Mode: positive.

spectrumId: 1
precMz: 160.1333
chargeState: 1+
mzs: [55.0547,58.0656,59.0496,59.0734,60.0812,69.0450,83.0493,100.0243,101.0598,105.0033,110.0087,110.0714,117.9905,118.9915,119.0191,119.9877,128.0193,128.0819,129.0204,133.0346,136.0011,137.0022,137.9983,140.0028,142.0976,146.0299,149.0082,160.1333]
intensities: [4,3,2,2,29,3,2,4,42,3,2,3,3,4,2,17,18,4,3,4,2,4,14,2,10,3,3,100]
ion: ["C4H7+","C3H8N+","C3H7O+",null,"C3H10N+",null,"C5H7O+ (C3H11NO lost)",null,"C5H9O2+ (C3H9N lost)",null,null,null,null,null,null,null,null,null,null,null,null,null,null,null,null,null,null,"C8H18NO2+ precursor"]
Call: The ion is C8H18NO2+. Eluted at 0.3 min.

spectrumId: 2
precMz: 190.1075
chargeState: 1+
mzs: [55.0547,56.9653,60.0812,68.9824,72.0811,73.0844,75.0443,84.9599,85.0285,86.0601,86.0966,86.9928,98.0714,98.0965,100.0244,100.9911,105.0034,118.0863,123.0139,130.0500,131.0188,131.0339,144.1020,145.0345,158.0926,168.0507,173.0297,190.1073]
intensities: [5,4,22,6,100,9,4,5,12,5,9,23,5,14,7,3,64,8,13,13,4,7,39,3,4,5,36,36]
ion: ["C4H7+",null,"C3H10N+",null,"C4H10N+",null,null,null,"C4H5O2+","C4H8NO+","C5H12N+",null,null,"C6H12N+ (C2H4O4 lost)",null,null,null,"C5H12NO2+ (C3H4O2 lost)",null,"C5H8NO3+ (C3H8O lost)",null,"C5H7O4+ (C3H9N lost)","C7H14NO2+ (CH2O2 lost)",null,null,null,null,"C8H16NO4+ precursor"]
Call: The ion is C8H16NO4+. Eluted at 0.3 min.

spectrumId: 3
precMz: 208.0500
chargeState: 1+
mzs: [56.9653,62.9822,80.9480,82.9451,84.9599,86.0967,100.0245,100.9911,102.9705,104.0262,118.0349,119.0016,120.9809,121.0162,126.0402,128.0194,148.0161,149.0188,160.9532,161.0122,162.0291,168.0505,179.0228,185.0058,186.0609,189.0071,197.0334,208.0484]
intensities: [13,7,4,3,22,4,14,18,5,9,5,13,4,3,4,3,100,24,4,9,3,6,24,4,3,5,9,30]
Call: Not annotated. Eluted at 0.4 min.

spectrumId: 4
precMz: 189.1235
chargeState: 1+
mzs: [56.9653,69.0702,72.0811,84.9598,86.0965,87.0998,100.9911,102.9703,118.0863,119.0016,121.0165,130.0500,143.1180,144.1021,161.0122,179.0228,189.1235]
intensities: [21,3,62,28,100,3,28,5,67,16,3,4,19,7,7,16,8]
ion: [null,null,"C4H10N+",null,"C5H12N+",null,null,null,"C5H12NO2+ (C3H5NO lost)",null,null,"C5H8NO3+ (C3H9N lost)","C7H15N2O+ (CH2O2 lost)","C7H14NO2+ (CH3NO lost)",null,null,"C8H17N2O3+ precursor"]
Call: Likely formula C8H16N2O3 ([M+H]+, ion C8H17N2O3+). Likely class: Carboxylic acids and derivatives. Eluted at 0.4 min.
Ranked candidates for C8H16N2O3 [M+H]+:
  0.10 Ala-Val, CC(N)C(=O)NC(C(=O)O)C(C)C
  0.03 CCCC(NC(=O)C(C)N)C(=O)O
  0.87 other

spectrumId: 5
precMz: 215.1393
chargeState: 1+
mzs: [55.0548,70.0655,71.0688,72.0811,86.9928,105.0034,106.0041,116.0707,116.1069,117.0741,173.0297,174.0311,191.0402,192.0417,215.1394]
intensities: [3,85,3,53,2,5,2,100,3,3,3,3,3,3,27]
ion: ["C4H7+","C4H8N+ pyrrolinium (proline/pyrrolidine immonium)",null,"C4H10N+ valine immonium",null,null,null,"C5H10NO2+ (piece *N1CCCC1C(=O)O)",null,null,null,null,null,null,"C10H19N2O3+ precursor"]
Call: Putatively Valylproline (C10H18N2O3, [M+H]+): CC(C)C(N)C(=O)N1CCCC1C(=O)O. Class: Organic acids and derivatives > Carboxylic acids and derivatives. Eluted at 0.4 min.

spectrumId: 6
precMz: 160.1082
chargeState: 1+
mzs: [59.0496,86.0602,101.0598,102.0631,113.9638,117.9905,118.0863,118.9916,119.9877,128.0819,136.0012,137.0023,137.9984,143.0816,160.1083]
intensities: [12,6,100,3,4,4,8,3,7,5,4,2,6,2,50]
ion: ["C3H7O+","C4H8NO+ (C2H6N2O lost)","C5H9O2+ (CH5N3 lost)",null,null,null,"C5H12NO2+ (CH2N2 lost)",null,null,"C5H10N3O+ (CH4O lost)",null,null,null,null,"C6H14N3O2+ precursor"]
Call: Likely formula C6H13N3O2 ([M+H]+, ion C6H14N3O2+). Likely class: Carboxylic acids and derivatives. Eluted at 0.4 min.
Ranked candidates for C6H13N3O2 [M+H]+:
  0.36 Guanidinobutyric acid methyl ester, COC(=O)CCCNC(=N)N
  0.07 delta-guanidinovaleric acid, N=C(N)NCCCCC(=O)O
  0.57 other

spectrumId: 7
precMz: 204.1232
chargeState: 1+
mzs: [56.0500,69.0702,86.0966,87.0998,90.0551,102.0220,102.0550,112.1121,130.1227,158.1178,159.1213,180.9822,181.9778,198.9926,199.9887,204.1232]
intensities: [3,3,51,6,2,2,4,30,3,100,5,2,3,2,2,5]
ion: [null,null,"C5H12N+",null,null,null,"C4H8NO2+","C7H14N+ (C2H4O4 lost)",null,"C8H16NO2+ (CH2O2 lost)",null,null,null,null,null,"C9H18NO4+ precursor"]
Call: The ion is C9H18NO4+. Likely class: Carboxylic acids and derivatives. Eluted at 0.4 min.

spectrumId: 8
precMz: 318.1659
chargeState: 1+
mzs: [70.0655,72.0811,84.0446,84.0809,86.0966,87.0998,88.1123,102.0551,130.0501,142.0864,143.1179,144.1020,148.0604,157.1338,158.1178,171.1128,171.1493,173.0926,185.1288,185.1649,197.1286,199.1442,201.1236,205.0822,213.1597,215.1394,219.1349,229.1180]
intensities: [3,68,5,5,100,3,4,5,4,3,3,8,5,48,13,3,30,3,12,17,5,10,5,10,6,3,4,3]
ion: [null,"C4H10N+","C4H6NO+","C5H10N+","C5H12N+",null,"C5H14N+","C4H8NO2+","C5H8NO3+",null,null,"C7H14NO2+","C5H10NO4+","C8H17N2O+","C8H16NO2+",null,"C9H19N2O+",null,"C9H17N2O2+","C10H21N2O+","C10H17N2O2+","C10H19N2O2+","C9H17N2O3+","C7H13N2O5+","C11H21N2O2+",null,null,null]
Call: Likely formula C13H23N3O6 ([M+H]+, ion C13H24N3O6+). Eluted at 0.5 min.
Ranked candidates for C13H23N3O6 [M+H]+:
  0.09 Ala-Val-Glu, CC(N)C(=O)NC(C(=O)NC(CCC(=O)O)C(=O)O)C(C)C
  0.07 Val-Ala-Glu, CC(NC(=O)C(N)C(C)C)C(=O)NC(CCC(=O)O)C(=O)O
  0.03 Gly-Ile-Glu, CCC(C)C(NC(=O)CN)C(=O)NC(CCC(=O)O)C(=O)O
  0.81 other

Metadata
Source given for the study: environmental samples
Instrument: Q Exactive
Study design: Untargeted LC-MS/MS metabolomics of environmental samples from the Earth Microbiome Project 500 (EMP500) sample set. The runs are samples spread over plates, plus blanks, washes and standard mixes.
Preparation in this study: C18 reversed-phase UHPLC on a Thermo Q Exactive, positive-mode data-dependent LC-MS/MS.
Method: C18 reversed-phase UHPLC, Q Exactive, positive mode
Data set: EMP 500 Metabolomics
